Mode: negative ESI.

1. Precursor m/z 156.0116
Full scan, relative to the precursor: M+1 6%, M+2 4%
strong (>30%): 92.0494 [C6H6N- loss of O2S] 156.0116 [precursor]
medium (5-30%): 79.9800
weak (<5%): 61.9693 78.9721 93.0334
ID: Formula C6H7NO2S ([M-H]-), rings plus double bonds: 4. No structure assigned. Retention 7.1 min. CE 35.

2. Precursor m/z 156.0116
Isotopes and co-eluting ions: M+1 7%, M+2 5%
strong (>30%): 92.0494 [C6H6N- loss of O2S] 156.0116 [precursor]
medium (5-30%): 79.9800
weak (<5%): 63.9612 78.9721 93.0334 [C6H5O- loss of HNOS] 93.9593
ID: Neutral formula C6H7NO2S ([M-H]-); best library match Benzenesulfonamide, SMILES N=S(=O)(O)c1ccccc1. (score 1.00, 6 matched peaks). Retention 2.0 min. CE 35.

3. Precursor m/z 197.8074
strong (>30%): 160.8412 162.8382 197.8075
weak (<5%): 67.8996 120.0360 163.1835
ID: Unknown. Retention 7.8 min. CE 35.

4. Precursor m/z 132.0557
strong (>30%): 67.0290 [C3H3N2- loss of C4H3N] 91.0290 [C5H3N2- loss of C2H3N] 105.0447 [C6H5N2- loss of HCN] 132.0557 [precursor]
medium (5-30%): 80.9641 126.0410
ID: Likely formula C7H7N3 ([M-H]-, ion C7H6N3-). Retention 7.9 min. CE 35.
Chance of each structure for C7H7N3 [M-H]-: 4-(1H-imidazol-5-yl)but-3-enenitrile, N#CCC=Cc1cnc[nH]1 0.05 | 3-(cyanomethyl)pentanedinitrile, N#CCC(CC#N)CC#N 0.05 | 1-(1H-pyrrol-2-yl)imidazole, c1c[nH]c(-n2ccnc2)c1 0.04 | none of these 0.86

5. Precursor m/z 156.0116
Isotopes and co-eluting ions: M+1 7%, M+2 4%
strong (>30%): 92.0494 [C6H6N- loss of O2S] 156.0116 [precursor]
medium (5-30%): 79.9800
weak (<5%): 61.9693 63.9613 78.9721 93.0333
ID: Best formula C6H7NO2S as [M-H]-; not identified further. Retention 6.1 min. CE 35.

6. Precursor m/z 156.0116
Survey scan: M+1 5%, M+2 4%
strong (>30%): 92.0494 [C6H6N- loss of O2S] 156.0116 [precursor]
medium (5-30%): 79.9800
weak (<5%): 61.9694 78.9721 93.0334
ID: Formula C6H7NO2S ([M-H]-), rings plus double bonds: 4. No structure assigned. Retention 5.4 min. CE 35.

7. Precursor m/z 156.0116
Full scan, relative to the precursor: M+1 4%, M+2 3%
strong (>30%): 92.0494 [C6H6N- loss of O2S] 156.0116 [precursor]
medium (5-30%): 79.9799
weak (<5%): 61.9694 61.9871 63.9612 78.9721 93.0334 [C6H5O- loss of HNOS]
ID: C6H7NO2S, seen as [M-H]-. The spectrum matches Benzenesulfonamide, S(=N)(=O)(O)c1ccccc1 (MSI level 2). Regioisomers cannot be ruled out by MS2. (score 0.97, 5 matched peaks). Retention 8.1 min. CE 35.

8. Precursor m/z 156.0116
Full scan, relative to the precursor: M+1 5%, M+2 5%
strong (>30%): 92.0494 [C6H6N- loss of O2S] 156.0116 [precursor]
medium (5-30%): 79.9800
weak (<5%): 61.9694 78.9721 93.0334 [C6H5O- loss of HNOS] 93.9593
ID: Level 2: Benzenesulfonamide | C6H7NO2S | [M-H]- | N=S(=O)(O)c1ccccc1 Isomers are not excluded. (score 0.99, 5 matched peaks). Retention 4.0 min. CE 35.

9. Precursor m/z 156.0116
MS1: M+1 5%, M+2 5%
strong (>30%): 92.0494 [C6H6N- loss of O2S] 156.0116 [precursor]
medium (5-30%): 79.9800
weak (<5%): 61.9694 78.9721 93.0334
ID: C6H6NO2S- fits the precursor and fragments; [M-H]- of C6H7NO2S. Structure not assigned. Retention 5.7 min. CE 35.

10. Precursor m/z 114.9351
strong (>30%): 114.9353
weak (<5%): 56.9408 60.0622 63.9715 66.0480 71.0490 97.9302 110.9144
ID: No annotation. Retention 5.9 min. CE 35.

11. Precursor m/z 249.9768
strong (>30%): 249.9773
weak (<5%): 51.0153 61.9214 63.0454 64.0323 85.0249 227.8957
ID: No annotation. Retention 6.2 min. CE 35.

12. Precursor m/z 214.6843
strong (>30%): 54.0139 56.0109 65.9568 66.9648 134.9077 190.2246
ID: Unknown. Retention 2.7 min. CE 35.

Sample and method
MS platform: Thermo Scientific Q Exactive
Preparation in this study: Filtered particulate matter extracted by modified Bligh-Dyer (methanol/water and dichloromethane); HILIC separation, Q Exactive HF Orbitrap, negative mode; internal standards added before or after extraction.
Run type: pooled QC
This injection: ms instrument: QE HF Orbitrap; dilution factor: 1; Pooled; material: Suspended Marine Particulate Matter
Dataset: Glycine betaine uptake and metabolism in marine microbial communities
